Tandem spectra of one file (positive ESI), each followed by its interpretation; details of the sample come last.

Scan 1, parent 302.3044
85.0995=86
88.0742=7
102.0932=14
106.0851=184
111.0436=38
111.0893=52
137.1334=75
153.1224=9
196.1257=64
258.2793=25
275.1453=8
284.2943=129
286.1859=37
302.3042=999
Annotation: Ion C18H40NO2+, likely [M+H]+ of C18H39NO2; structure open. Estimated probability 0.91. It comes off at 118.4 min.
Assigned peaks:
- 106.0851 C4H12NO2+
- 137.1334 C10H17+
- 258.2793 C16H36NO+ (C2H4O lost)
- 284.2943 C18H38NO+ (H2O lost)
- 302.3042 C18H40NO2+ precursor
Possible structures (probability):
- 2,2'-(Tetradecylimino)diethanol, CCCCCCCCCCCCCCN(CCO)CCO as [M+H]+ (25%)
- Methyl heptadecanoate, CCCCCCCCCCCCCCCCC(=O)OC as [M+NH4]+ (5%)
- something else (70%)

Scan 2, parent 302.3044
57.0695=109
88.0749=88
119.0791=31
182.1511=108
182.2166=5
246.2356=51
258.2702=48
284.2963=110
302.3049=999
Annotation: Ion formula C18H40NO2+; adduct and structure open. Estimated probability 0.96. It comes off at 118.5 min.
Assigned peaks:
- 57.0695 C4H9+
- 88.0749 C4H10NO+
- 284.2963 C18H38NO+ (H2O lost)
- 302.3049 C18H40NO2+ precursor
Possible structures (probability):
- 2,2'-(Tetradecylimino)diethanol, CCCCCCCCCCCCCCN(CCO)CCO as [M+H]+ (28%)
- stearic acid, CCCCCCCCCCCCCCCCCC(=O)O as [M+NH4]+ (6%)
- something else (66%)

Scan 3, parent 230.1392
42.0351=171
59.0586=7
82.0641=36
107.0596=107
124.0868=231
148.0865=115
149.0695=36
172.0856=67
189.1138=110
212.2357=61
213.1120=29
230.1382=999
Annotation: Ion formula C12H16N5+; adduct and structure open. Likely class: Diazines. Estimated probability 0.94. It comes off at 118.5 min.
Assigned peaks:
- 82.0641 C5H8N+
- 107.0596 C6H7N2+
- 124.0868 C6H10N3+
- 148.0865 C8H10N3+ (C4H6N2 lost)
- 149.0695 C6H7N5+•
- 189.1138 C10H13N4+ (C2H3N lost)
- 213.1120 C12H13N4+ (NH3 lost)
- 230.1382 C12H16N5+ precursor

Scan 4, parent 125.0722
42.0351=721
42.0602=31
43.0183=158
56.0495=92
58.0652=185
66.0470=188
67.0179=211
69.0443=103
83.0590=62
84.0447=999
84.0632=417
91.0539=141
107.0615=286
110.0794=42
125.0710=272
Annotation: Ion formula C6H9N2O+; adduct and structure open. Estimated probability 0.91. It comes off at 118.5 min.
Assigned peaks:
- 43.0183 C2H3O+ (C4H6N2 lost)
- 56.0495 C3H6N+ (C3H3NO lost)
- 58.0652 C3H8N+ (C3HNO lost)
- 67.0179 C4H3O+ (C2H6N2 lost)
- 69.0443 C3H5N2+ (C3H4O lost)
- 84.0447 C4H6NO+ (C2H3N lost)
- 125.0710 C6H9N2O+ precursor

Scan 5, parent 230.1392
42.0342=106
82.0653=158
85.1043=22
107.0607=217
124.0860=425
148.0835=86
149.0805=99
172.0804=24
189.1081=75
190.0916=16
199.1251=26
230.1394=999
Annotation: Ion formula C12H16N5+; adduct and structure open. Likely class: Diazines. Estimated probability 0.94. It comes off at 118.5 min.
Assigned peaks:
- 42.0342 C2H4N+
- 82.0653 C5H8N+
- 107.0607 C6H7N2+
- 124.0860 C6H10N3+
- 230.1394 C12H16N5+ precursor

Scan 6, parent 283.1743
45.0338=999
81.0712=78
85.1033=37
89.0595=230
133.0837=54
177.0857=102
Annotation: Hexaethylene glycol, OCCOCCOCCOCCOCCOCCO or a close isomer (C12H26O7, [M+H]+). Likely class: Organooxygen compounds. Estimated probability 0.95. It comes off at 118.6 min.
Assigned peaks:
- 45.0338 C2H5O+
- 89.0595 C4H9O2+
Possible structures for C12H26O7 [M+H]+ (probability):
- Hexaethylene glycol, OCCOCCOCCOCCOCCOCCO (48%)
- something else (52%)

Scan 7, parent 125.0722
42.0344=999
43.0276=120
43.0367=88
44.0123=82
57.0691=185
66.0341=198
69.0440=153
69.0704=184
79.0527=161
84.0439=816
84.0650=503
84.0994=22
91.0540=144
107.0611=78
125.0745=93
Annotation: Ion formula C6H9N2O+; adduct and structure open. Estimated probability 0.91. It comes off at 118.6 min.
Assigned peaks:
- 42.0344 C2H4N+ (C4H5NO lost)
- 44.0123 CH2NO+ (C5H7N lost)
- 57.0691 C4H9+ (C2N2O lost)
- 66.0341 C4H4N+ (C2H5NO lost)
- 69.0440 C3H5N2+ (C3H4O lost)
- 69.0704 C5H9+ (CN2O lost)
- 84.0439 C4H6NO+ (C2H3N lost)
- 107.0611 C6H7N2+ (H2O lost)

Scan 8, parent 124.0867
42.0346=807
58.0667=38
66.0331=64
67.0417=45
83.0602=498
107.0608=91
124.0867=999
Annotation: Ion formula C6H10N3+; adduct and structure open. Estimated probability 1.00. It comes off at 118.6 min.
Assigned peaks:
- 42.0346 C2H4N+ (C4H6N2 lost)
- 66.0331 C4H4N+ (C2H6N2 lost)
- 83.0602 C4H7N2+ (C2H3N lost)
- 107.0608 C6H7N2+ (NH3 lost)
- 124.0867 C6H10N3+ precursor

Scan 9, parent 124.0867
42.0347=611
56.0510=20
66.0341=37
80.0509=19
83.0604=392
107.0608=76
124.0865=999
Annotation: Ion formula C6H10N3+; adduct and structure open. Estimated probability 1.00. It comes off at 118.7 min.
Assigned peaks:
- 42.0347 C2H4N+ (C4H6N2 lost)
- 66.0341 C4H4N+ (C2H6N2 lost)
- 83.0604 C4H7N2+ (C2H3N lost)
- 107.0608 C6H7N2+ (NH3 lost)
- 124.0865 C6H10N3+ precursor

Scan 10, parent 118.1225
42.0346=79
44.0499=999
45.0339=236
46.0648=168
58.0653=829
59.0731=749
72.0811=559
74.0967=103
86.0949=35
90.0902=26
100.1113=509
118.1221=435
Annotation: [M+H]+ of C6H15NO. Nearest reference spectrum N,N-Diethylethanolamine, CCN(CC)CCO; the fit is partial, so an isomer is as likely. Belongs to Organic nitrogen compounds > Organonitrogen compounds. It comes off at 119.1 min.
Assigned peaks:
- 44.0499 C2H6N+ (C4H10O lost)
- 45.0339 C2H5O+ (C4H11N lost)
- 46.0648 C2H8N+ (C4H8O lost)
- 58.0653 C3H8N+ (C3H8O lost)
- 72.0811 C4H10N+ (C2H6O lost)
- 74.0967 C4H12N+ (C2H4O lost)
- 100.1113 C6H14N+ (H2O lost)
- 118.1221 C6H16NO+ precursor

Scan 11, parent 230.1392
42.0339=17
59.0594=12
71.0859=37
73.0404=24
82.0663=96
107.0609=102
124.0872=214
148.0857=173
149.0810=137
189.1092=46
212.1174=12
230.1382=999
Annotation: Ion formula C12H16N5+; adduct and structure open. Likely class: Diazines. Estimated probability 1.00. It comes off at 119.1 min.
Assigned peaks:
- 42.0339 C2H4N+
- 59.0594 C2H7N2+
- 71.0859 C5H11+
- 107.0609 C6H7N2+
- 124.0872 C6H10N3+
- 149.0810 C7H9N4+ (C5H7N lost)
- 230.1382 C12H16N5+ precursor

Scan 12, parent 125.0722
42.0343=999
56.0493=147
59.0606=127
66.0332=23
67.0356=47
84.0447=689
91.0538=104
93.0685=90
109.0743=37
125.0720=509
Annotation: Ion formula C6H9N2O+; adduct and structure open. Estimated probability 0.91. It comes off at 119.1 min.
Assigned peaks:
- 42.0343 C2H4N+ (C4H5NO lost)
- 56.0493 C3H6N+ (C3H3NO lost)
- 59.0606 C2H7N2+ (C4H2O lost)
- 84.0447 C4H6NO+ (C2H3N lost)
- 125.0720 C6H9N2O+ precursor

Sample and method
Source: Homo sapiens
MS platform: 6545 Q-TOF LC/MS
Dose: 12 uL injection
Study: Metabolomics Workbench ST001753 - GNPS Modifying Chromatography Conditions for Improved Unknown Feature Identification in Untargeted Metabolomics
